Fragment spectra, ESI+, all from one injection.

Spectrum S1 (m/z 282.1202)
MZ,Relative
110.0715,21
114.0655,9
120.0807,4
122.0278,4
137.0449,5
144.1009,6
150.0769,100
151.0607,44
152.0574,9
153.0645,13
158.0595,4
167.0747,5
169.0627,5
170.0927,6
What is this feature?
Composition C11H16N5O4+; not identified further. Likely class: Purine nucleosides. Confidence 1.00. RT = 0.4 min.
Annotated peaks: m/z 170.0927 C7H12N3O2+ | m/z 152.0574 C5H6N5O+ | m/z 151.0607 C6H7N4O+ | m/z 150.0769 C6H8N5+ | m/z 137.0449 C5H5N4O+ | m/z 120.0807 C8H10N+ | m/z 114.0655 C4H8N3O+ | m/z 110.0715 C5H8N3+

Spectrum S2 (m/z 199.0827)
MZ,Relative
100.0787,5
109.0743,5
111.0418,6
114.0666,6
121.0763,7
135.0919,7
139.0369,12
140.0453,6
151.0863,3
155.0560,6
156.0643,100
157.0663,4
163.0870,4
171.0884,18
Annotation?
C7H11N4O3+; most likely C7H10N4O3 as [M+H]+. No structure assigned. Confidence 0.94. RT = 0.4 min.
Possible structures for C7H10N4O3 [M+H]+ (probability): CN(C=O)c1c(N)[nH]c(=O)n(C)c1=O 0.06 | CNc1[nH]c(=O)[nH]c(=O)c1N(C)C=O 0.04 | 6-Amino-5-(N-methylformylamino)-1-methyluracil, CN(C=O)c1c(N)n(C)c(=O)[nH]c1=O 0.04 | something else 0.86
Annotated peaks: m/z 171.0884 C6H11N4O2+ (CO lost) | m/z 156.0643 C5H8N4O2+• | m/z 155.0560 C5H7N4O2+ (C2H4O lost) | m/z 140.0453 C5H6N3O2+ (C2H5NO lost) | m/z 139.0369 C5H5N3O2+• | m/z 114.0666 C4H8N3O+ (C3H3NO2 lost)

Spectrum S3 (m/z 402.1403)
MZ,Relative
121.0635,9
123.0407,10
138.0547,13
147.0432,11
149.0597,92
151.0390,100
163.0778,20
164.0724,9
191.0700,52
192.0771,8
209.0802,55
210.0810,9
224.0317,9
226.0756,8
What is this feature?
C17H24NO10+; most likely C17H20O10 as [M+NH4]+. No structure assigned. Confidence 0.94. RT = 1.1 min.
Annotated peaks: m/z 209.0802 C11H13O4+ | m/z 191.0700 C11H11O3+ | m/z 151.0390 C8H7O3+ | m/z 149.0597 C9H9O2+ | m/z 147.0432 C9H7O2+

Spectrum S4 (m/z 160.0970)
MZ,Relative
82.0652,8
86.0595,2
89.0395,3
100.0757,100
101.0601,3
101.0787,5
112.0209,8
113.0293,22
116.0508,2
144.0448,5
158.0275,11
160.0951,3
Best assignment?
C7H14NO3+; most likely C7H13NO3 as [M+H]+. No structure assigned. Confidence 0.99. RT = 0.6 min.
Possible structures for C7H13NO3 [M+H]+ (probability): C2:0 N-Acyl 5-aminovaleric acid, CC(=O)NCCCCC(=O)O 0.38 | 3-morpholin-4-ylpropanoic acid, O=C(O)CCN1CCOCC1 0.04 | something else 0.58
Annotated peaks: m/z 160.0951 C7H14NO3+ precursor | m/z 100.0757 C5H10NO+ (C2H4O2 lost) | m/z 82.0652 C5H8N+ (C2H6O3 lost)

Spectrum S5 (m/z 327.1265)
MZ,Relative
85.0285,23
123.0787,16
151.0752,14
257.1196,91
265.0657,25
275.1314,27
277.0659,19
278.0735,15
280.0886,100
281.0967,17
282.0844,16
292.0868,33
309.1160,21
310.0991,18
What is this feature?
C19H20ClN2O+; most likely C19H19ClN2O as [M+H]+. No structure assigned. Likely class: Benzazepines. Confidence 0.95. RT = 2.6 min.
Possible structures for C19H19ClN2O [M+H]+ (probability): OC1Cc2cccnc2C(=C2CCNCC2)c2ccc(Cl)cc21 0.18 | OC1Cc2cc(Cl)ccc2C(=C2CCNCC2)c2ncccc21 0.15 | something else 0.67
Annotated peaks: m/z 310.0991 C19H17ClNO+ (NH3 lost) | m/z 309.1160 C19H18ClN2+ (H2O lost) | m/z 281.0967 C18H16ClN+• | m/z 280.0886 C18H15ClN+ (CH5NO lost) | m/z 278.0735 C18H13ClN+ (CH7NO lost) | m/z 277.0659 C18H12ClN+• | m/z 265.0657 C17H12ClN+• | m/z 257.1196 C19H15N+•

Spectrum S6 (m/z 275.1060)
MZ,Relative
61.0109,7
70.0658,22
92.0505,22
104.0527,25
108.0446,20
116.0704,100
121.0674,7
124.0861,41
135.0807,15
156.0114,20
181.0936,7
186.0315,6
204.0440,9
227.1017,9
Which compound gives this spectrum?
C11H19N2O4S+; most likely C11H18N2O4S as [M+H]+. No structure assigned. Confidence 0.91. RT = 2.6 min.
Possible structures for C11H18N2O4S [M+H]+ (probability): CSCCC(NC=O)C(=O)N1CCCC1C(=O)O (in silico) 0.22 | something else 0.78
Annotated peaks: m/z 156.0114 C6H6NO2S+ | m/z 135.0807 C9H11O+ | m/z 121.0674 C5H13OS+ | m/z 116.0704 C5H10NO2+ | m/z 108.0446 C6H6NO+ | m/z 104.0527 C4H10NS+ | m/z 92.0505 C6H6N+ | m/z 70.0658 C4H8N+ | m/z 61.0109 C2H5S+

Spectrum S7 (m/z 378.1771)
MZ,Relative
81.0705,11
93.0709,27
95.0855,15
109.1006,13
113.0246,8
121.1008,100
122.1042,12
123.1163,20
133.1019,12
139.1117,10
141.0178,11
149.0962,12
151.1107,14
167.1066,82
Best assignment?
C16H28NO9+; most likely C16H24O9 as [M+NH4]+. No structure assigned. Confidence 0.98. RT = 3.3 min.
Annotated peaks: m/z 167.1066 C10H15O2+ | m/z 149.0962 C10H13O+ | m/z 141.0178 C6H5O4+ | m/z 139.1117 C9H15O+ | m/z 133.1019 C10H13+ | m/z 123.1163 C9H15+ | m/z 121.1008 C9H13+ | m/z 109.1006 C8H13+ | m/z 95.0855 C7H11+ | m/z 93.0709 C7H9+ | m/z 81.0705 C6H9+

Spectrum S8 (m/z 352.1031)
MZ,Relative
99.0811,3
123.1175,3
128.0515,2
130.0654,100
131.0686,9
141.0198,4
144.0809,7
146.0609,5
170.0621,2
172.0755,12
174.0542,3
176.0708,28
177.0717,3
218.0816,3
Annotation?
C16H18NO8+; most likely C16H17NO8 as [M+H]+. No structure assigned. Confidence 0.97. RT = 2.8 min.
Possible structures for C16H17NO8 [M+H]+ (probability): O=C(O)Cc1cn(C2OC(C(=O)O)C(O)C(O)C2O)c2ccccc12 (in silico) 0.19 | Indolylacetylglucuronide, O=C(Cc1c[nH]c2ccccc12)OC1OC(C(=O)O)C(O)C(O)C1O 0.04 | something else 0.77
Annotated peaks: m/z 176.0708 C10H10NO2+ | m/z 172.0755 C11H10NO+ | m/z 146.0609 C9H8NO+ | m/z 144.0809 C10H10N+ | m/z 130.0654 C9H8N+

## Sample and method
Species: Homo sapiens
Mass spectrometer: maXis
Treatment: storage in fridge for 24 hours
Material: urine
Dataset: Urine Storage Study 5.16.22
Accession: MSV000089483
